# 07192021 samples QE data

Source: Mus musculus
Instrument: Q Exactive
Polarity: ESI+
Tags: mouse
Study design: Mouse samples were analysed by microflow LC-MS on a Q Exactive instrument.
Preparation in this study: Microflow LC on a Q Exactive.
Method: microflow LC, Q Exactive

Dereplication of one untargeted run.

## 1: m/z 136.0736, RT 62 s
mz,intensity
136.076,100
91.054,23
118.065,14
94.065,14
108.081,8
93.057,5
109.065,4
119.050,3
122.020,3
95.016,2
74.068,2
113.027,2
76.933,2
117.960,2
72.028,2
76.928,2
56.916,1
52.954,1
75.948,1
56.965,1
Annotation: Composition C8H10NO+; not identified further.
Peak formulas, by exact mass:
- 136.076 C8H10NO+ precursor
- 119.050 C8H7O+ (NH3 lost)
- 118.065 C8H8N+ (H2O lost)
- 109.065 C7H9O+ (HCN lost)
- 108.081 C7H10N+ (CO lost)
- 94.065 C6H8N+ (C2H2O lost)
- 91.054 C7H7+ (CH3NO lost)

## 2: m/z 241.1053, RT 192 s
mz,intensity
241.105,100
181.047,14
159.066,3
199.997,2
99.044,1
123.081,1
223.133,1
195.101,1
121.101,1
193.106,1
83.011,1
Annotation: Ion C10H18NaO5+, likely [M+Na]+ of C10H18O5; structure open.
Peak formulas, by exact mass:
- 241.105 C10H18NaO5+ precursor
- 193.106 C8H17O5+ (C2HNa lost)
- 181.047 C7H10NaO4+ (C3H8O lost)
- 159.066 C7H11O4+ (C3H7NaO lost)
- 123.081 C8H11O+
- 121.101 C9H13+
- 99.044 C5H7O2+
- 83.011 C2H4NaO2+

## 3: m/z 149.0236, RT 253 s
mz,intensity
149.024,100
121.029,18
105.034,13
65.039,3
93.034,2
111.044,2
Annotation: Composition C8H5O3+; not identified further.
Peak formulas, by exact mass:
- 149.024 C8H5O3+ precursor
- 121.029 C7H5O2+ (CO lost)
- 105.034 C7H5O+ (CO2 lost)
- 93.034 C6H5O+ (C2O2 lost)
- 65.039 C5H5+ (C3O3 lost)

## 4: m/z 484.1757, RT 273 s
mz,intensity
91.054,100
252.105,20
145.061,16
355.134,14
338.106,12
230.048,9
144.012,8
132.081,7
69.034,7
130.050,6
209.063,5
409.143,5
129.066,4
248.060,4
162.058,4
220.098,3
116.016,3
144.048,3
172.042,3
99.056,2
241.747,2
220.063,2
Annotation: Ion C21H30N3O8S+, likely [M+H]+ of C21H29N3O8S; structure open. Likely class: Carboxylic acids and derivatives.
Chance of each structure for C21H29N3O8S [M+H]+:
- CC(CSCC(NC(=O)CCC(N)C(=O)O)C(=O)NCC(=O)O)C(=O)OCc1ccccc1 (32%)
- CC(CC(=O)OCc1ccccc1)SCC(NC(=O)CCC(N)C(=O)O)C(=O)NCC(=O)O (in silico) (12%)
- not listed (56%)
Peak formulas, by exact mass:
- 409.143 C19H25N2O6S+ (C2H5NO2 lost)
- 338.106 C16H20NO5S+
- 252.105 C13H18NO2S+
- 248.060 C9H14NO5S+
- 230.048 C9H12NO4S+
- 209.063 C11H13O2S+
- 145.061 C5H9N2O3+
- 144.012 C5H6NO2S+
- 132.081 C9H10N+
- 130.050 C5H8NO3+
- 129.066 C5H9N2O2+
- 91.054 C7H7+
- 69.034 C4H5O+

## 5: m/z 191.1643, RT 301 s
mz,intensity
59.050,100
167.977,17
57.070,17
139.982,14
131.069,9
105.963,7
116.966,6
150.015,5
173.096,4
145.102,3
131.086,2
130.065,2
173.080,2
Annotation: Ion C10H23O3+, likely [M+H]+ of C10H22O3; structure open. Likely class: Organooxygen compounds.
Chance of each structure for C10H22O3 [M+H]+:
- 1-(1-butoxypropan-2-yloxy)propan-2-ol, CCCCOCC(C)OCC(C)O (21%)
- 3-(3-butoxypropoxy)propan-1-ol, CCCCOCCCOCCCO (in silico) (5%)
- 2-(2-butoxypropoxy)propan-1-ol, CCCCOC(C)COC(C)CO (4%)
- not listed (70%)
Peak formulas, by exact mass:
- 59.050 C3H7O+
- 57.070 C4H9+
